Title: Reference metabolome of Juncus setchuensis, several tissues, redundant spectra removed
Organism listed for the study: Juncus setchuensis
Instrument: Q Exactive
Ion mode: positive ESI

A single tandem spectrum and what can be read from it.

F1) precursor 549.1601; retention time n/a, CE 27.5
>10%: m/z 131.0494 [C9H7O+]	146.0363 [C9H6O2+•]	153.0549 [C8H9O3+]	163.0392 [C9H7O3+]	165.0550 [C9H9O3+]	166.0628 [C9H10O3+•]	177.0548 [C10H9O3+]	178.0626 [C10H10O3+•]	193.0497 [C10H9O4+]	207.1380 [C13H19O2+]	339.0868 [C19H15O6+]	357.0970 [C19H17O7+]
<10%: m/z 85.0290 [C4H5O2+]	117.0340 [C8H5O+]	135.0443 [C8H7O2+]	137.0601 [C8H9O2+]	162.0313	338.1964
-> Ion C26H29O13+, likely [M+H]+ of C26H28O13; structure open. (p = 0.81)
